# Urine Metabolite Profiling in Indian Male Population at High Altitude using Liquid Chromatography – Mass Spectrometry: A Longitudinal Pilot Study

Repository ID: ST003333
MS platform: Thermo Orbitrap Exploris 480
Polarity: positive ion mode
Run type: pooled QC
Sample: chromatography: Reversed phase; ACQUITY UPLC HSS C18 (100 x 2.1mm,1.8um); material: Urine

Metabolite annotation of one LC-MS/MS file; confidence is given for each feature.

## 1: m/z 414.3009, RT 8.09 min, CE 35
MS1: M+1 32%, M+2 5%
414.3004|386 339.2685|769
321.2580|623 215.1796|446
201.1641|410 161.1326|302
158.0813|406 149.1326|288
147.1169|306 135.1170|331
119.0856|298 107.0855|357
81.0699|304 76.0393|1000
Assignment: The ion is C26H40NO3+.
Assigned peaks: 414.3004 = C26H40NO3+ (precursor); 339.2685 = C24H35O+ loss of C2H5NO2; 321.2580 = C24H33+ loss of C2H7NO3; 215.1796 = C16H23+; 201.1641 = C15H21+; 161.1326 = C12H17+; 158.0813 = C7H12NO3+; 149.1326 = C11H17+; 147.1169 = C11H15+; 135.1170 = C10H15+; 119.0856 = C9H11+; 107.0855 = C8H11+; 81.0699 = C6H9+; 76.0393 = C2H6NO2+

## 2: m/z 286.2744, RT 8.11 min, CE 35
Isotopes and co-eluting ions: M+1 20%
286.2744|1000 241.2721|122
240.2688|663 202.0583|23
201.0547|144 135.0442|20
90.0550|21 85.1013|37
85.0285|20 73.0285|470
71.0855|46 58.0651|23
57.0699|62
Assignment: Ion C17H36NO2+, likely [M+H]+ of C17H35NO2; structure open.
Assigned peaks: 286.2744 = C17H36NO2+ (precursor); 240.2688 = C16H34N+ loss of CH2O2; 85.1013 = C6H13+; 73.0285 = C3H5O2+; 71.0855 = C5H11+; 57.0699 = C4H9+
Candidates for C17H35NO2 [M+H]+, with the chance of each: 2-(tetradecylamino)propanoic acid, CCCCCCCCCCCCCCNC(C)C(=O)O 0.10; not listed 0.90

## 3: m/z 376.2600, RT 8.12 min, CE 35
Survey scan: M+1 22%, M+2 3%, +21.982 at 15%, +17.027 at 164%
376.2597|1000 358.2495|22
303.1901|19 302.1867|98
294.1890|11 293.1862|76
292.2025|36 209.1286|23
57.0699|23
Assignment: The ion is C21H34N3O3+.
Assigned peaks: 376.2597 = C21H34N3O3+ (precursor); 358.2495 = C21H32N3O2+ loss of H2O; 302.1867 = C17H24N3O2+ loss of C4H10O; 293.1862 = C16H25N2O3+ loss of C5H9N; 292.2025 = C16H26N3O2+ loss of C5H8O; 209.1286 = C11H17N2O2+; 57.0699 = C4H9+

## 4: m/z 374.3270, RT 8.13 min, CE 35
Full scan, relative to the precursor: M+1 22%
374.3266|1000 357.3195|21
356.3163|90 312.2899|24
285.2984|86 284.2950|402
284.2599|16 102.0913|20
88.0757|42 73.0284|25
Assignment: Best ion formula, uncertain: C21H44NO4+.
Assigned peaks: 374.3266 = C21H44NO4+ (precursor); 356.3163 = C21H42NO3+ loss of H2O; 312.2899 = C19H38NO2+ loss of C2H6O2; 284.2950 = C18H38NO+ loss of C3H6O3; 102.0913 = C5H12NO+; 88.0757 = C4H10NO+; 73.0284 = C3H5O2+

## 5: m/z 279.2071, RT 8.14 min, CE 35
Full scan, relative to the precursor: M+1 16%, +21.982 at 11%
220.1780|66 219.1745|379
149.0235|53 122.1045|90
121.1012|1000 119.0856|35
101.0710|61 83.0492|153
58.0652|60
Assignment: Best ion formula, uncertain: C16H27N2O2+.
Assigned peaks: 219.1745 = C15H23O+ loss of CH4N2O; 121.1012 = C9H13+; 101.0710 = C4H9N2O+; 83.0492 = C5H7O+; 58.0652 = C3H8N+

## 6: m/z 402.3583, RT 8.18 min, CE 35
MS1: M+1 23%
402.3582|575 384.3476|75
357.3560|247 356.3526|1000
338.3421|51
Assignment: Ion C23H48NO4+, likely [M+H]+ of C23H47NO4; structure open.
Assigned peaks: 402.3582 = C23H48NO4+ (precursor); 384.3476 = C23H46NO3+ loss of H2O; 356.3526 = C22H46NO2+ loss of CH2O2; 338.3421 = C22H44NO+ loss of CH2O2 + H2O
Candidates for C23H47NO4 [M+H]+, with the chance of each: CCCCCCCCCCCCCCCCCC(C(=O)O)N(CCO)CCO (in silico) 0.15; not listed 0.85

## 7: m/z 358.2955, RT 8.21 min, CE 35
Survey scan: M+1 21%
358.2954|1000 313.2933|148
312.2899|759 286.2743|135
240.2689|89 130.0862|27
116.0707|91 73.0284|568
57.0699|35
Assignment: Best ion formula, uncertain: C20H40NO4+.
Assigned peaks: 358.2954 = C20H40NO4+ (precursor); 312.2899 = C19H38NO2+ loss of CH2O2; 286.2743 = C17H36NO2+ loss of C3H4O2; 240.2689 = C16H34N+; 116.0707 = C5H10NO2+; 73.0284 = C3H5O2+; 57.0699 = C4H9+

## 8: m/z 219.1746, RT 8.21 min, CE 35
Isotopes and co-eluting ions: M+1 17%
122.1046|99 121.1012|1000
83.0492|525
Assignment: The ion is C15H23O+.
Assigned peaks: 121.1012 = C9H13+ loss of C6H10O; 83.0492 = C5H7O+

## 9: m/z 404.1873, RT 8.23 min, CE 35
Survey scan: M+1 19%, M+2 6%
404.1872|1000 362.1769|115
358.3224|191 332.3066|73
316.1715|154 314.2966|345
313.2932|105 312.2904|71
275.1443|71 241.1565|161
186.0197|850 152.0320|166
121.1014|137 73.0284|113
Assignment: Ion C20H31NNaO4S+, likely [M+Na]+ of C20H31NO4S; structure open.
Assigned peaks: 404.1872 = C20H31NNaO4S+ (precursor); 362.1769 = C18H29NNaO3S+ loss of C2H2O; 316.1715 = C17H27NNaOS+ loss of C3H4O3; 275.1443 = C15H24NaOS+; 241.1565 = C15H22NaO+; 186.0197 = C5H9NNaO3S+; 152.0320 = C5H7NNaO3+; 121.1014 = C9H13+; 73.0284 = C3H5O2+

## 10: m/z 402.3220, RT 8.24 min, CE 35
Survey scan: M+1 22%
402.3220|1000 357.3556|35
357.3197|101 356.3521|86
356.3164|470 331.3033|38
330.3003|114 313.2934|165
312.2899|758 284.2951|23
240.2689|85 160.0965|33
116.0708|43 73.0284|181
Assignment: Best ion formula, uncertain: C22H44NO5+.
Assigned peaks: 402.3220 = C22H44NO5+ (precursor); 356.3164 = C21H42NO3+ loss of CH2O2; 330.3003 = C19H40NO3+ loss of C3H4O2; 312.2899 = C19H38NO2+ loss of C3H6O3; 240.2689 = C16H34N+; 160.0965 = C7H14NO3+; 116.0708 = C5H10NO2+; 73.0284 = C3H5O2+

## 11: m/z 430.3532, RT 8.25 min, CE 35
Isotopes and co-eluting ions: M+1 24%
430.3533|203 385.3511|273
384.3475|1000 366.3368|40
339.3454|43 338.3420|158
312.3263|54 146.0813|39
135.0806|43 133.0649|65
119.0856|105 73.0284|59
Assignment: Best ion formula, uncertain: C24H48NO5+.
Assigned peaks: 430.3533 = C24H48NO5+ (precursor); 384.3475 = C23H46NO3+ loss of CH2O2; 366.3368 = C23H44NO2+ loss of CH2O2 + H2O; 338.3420 = C22H44NO+ loss of C2H4O4; 312.3263 = C20H42NO+; 135.0806 = C9H11O+; 133.0649 = C9H9O+; 119.0856 = C9H11+; 73.0284 = C3H5O2+

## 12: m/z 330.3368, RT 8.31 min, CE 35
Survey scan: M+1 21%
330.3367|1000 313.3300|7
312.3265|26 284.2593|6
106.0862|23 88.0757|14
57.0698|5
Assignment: The ion is C20H44NO2+.
Assigned peaks: 330.3367 = C20H44NO2+ (precursor); 312.3265 = C20H42NO+ loss of H2O; 57.0698 = C4H9+

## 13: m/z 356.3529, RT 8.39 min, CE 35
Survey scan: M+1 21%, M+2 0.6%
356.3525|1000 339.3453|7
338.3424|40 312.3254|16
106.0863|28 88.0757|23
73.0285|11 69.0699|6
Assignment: The ion is C22H46NO2+.
Assigned peaks: 356.3525 = C22H46NO2+ (precursor); 338.3424 = C22H44NO+ loss of H2O; 312.3254 = C20H42NO+ loss of C2H4O; 106.0863 = C4H12NO2+; 88.0757 = C4H10NO+; 73.0285 = C3H5O2+; 69.0699 = C5H9+

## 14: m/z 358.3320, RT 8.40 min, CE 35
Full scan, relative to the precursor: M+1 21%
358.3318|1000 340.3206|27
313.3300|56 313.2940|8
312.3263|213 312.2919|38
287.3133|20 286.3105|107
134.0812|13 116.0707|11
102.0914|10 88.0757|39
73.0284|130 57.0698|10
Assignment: The ion is C21H44NO3+.
Assigned peaks: 358.3318 = C21H44NO3+ (precursor); 340.3206 = C21H42NO2+ loss of H2O; 312.3263 = C20H42NO+ loss of CH2O2; 286.3105 = C18H40NO+ loss of C3H4O2; 134.0812 = C5H12NO3+; 116.0707 = C5H10NO2+; 102.0914 = C5H12NO+; 88.0757 = C4H10NO+; 73.0284 = C3H5O2+; 57.0698 = C4H9+

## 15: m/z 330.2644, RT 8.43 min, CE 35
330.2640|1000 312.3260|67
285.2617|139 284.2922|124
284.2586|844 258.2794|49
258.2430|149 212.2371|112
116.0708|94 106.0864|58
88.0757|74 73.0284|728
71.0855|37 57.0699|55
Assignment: The ion is C18H36NO4+. Likely class: Carboxylic acids and derivatives.
Assigned peaks: 330.2640 = C18H36NO4+ (precursor); 284.2586 = C17H34NO2+ loss of CH2O2; 258.2794 = C16H36NO+ loss of C2O3; 258.2430 = C15H32NO2+ loss of C3H4O2; 212.2371 = C14H30N+; 116.0708 = C5H10NO2+; 106.0864 = C4H12NO2+; 88.0757 = C4H10NO+; 73.0284 = C3H5O2+; 71.0855 = C5H11+; 57.0699 = C4H9+

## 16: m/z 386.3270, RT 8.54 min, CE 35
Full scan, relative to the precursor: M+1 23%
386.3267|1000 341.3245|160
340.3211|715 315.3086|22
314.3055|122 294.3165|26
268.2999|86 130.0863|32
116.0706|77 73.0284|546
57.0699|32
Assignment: Best ion formula, uncertain: C22H44NO4+.
Assigned peaks: 386.3267 = C22H44NO4+ (precursor); 340.3211 = C21H42NO2+ loss of CH2O2; 314.3055 = C19H40NO2+ loss of C3H4O2; 268.2999 = C18H38N+; 130.0863 = C6H12NO2+; 116.0706 = C5H10NO2+; 73.0284 = C3H5O2+; 57.0699 = C4H9+

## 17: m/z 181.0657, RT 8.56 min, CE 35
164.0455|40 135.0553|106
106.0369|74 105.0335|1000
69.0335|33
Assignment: Unassigned.

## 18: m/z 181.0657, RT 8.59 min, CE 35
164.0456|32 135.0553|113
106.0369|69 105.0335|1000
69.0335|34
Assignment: Unassigned.

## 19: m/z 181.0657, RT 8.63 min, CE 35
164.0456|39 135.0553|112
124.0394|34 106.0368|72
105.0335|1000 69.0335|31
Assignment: Unassigned.

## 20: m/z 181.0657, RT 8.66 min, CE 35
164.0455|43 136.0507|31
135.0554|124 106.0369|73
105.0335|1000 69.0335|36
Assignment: No confident match or formula.

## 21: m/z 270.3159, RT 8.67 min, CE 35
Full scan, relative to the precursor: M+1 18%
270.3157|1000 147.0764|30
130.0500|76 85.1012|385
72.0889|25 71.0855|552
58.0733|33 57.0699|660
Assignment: The ion is C18H40N+.
Assigned peaks: 270.3157 = C18H40N+ (precursor); 85.1012 = C6H13+; 71.0855 = C5H11+; 57.0699 = C4H9+

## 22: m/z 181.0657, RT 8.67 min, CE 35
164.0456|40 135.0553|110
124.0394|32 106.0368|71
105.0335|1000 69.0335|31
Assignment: No annotation.

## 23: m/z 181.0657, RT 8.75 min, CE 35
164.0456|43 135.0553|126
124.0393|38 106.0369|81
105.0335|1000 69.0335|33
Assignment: Unassigned.

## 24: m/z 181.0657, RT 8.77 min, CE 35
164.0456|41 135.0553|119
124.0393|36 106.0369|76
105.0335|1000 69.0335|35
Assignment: Unknown.

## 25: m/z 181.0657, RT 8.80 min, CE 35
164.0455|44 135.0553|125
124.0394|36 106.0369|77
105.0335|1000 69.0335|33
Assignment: Unassigned.

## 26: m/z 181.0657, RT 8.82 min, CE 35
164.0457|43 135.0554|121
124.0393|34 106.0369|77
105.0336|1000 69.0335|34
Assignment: No confident match or formula.

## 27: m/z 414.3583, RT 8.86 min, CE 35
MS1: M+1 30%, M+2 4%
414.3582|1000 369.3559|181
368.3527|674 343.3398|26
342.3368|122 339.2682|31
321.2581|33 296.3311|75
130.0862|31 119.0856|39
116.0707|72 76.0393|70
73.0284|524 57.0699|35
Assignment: The ion is C24H48NO4+.
Assigned peaks: 414.3582 = C24H48NO4+ (precursor); 368.3527 = C23H46NO2+ loss of CH2O2; 342.3368 = C21H44NO2+ loss of C3H4O2; 296.3311 = C20H42N+; 130.0862 = C6H12NO2+; 119.0856 = C9H11+; 116.0707 = C5H10NO2+; 76.0393 = C2H6NO2+; 73.0284 = C3H5O2+; 57.0699 = C4H9+

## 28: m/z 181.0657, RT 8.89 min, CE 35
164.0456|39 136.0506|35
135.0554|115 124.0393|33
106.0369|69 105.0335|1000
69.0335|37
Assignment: Unassigned.

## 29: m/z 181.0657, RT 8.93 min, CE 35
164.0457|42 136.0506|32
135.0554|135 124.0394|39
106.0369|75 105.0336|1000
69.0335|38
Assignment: Unassigned.

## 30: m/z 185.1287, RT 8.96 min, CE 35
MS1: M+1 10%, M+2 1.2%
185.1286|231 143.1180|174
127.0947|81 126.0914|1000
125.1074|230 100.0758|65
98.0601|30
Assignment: The ion is C9H17N2O2+.
Assigned peaks: 185.1286 = C9H17N2O2+ (precursor); 143.1180 = C7H15N2O+ loss of C2H2O; 126.0914 = C7H12NO+ loss of C2H5NO; 125.1074 = C7H13N2+ loss of C2H4O2; 100.0758 = C5H10NO+ loss of C4H7NO
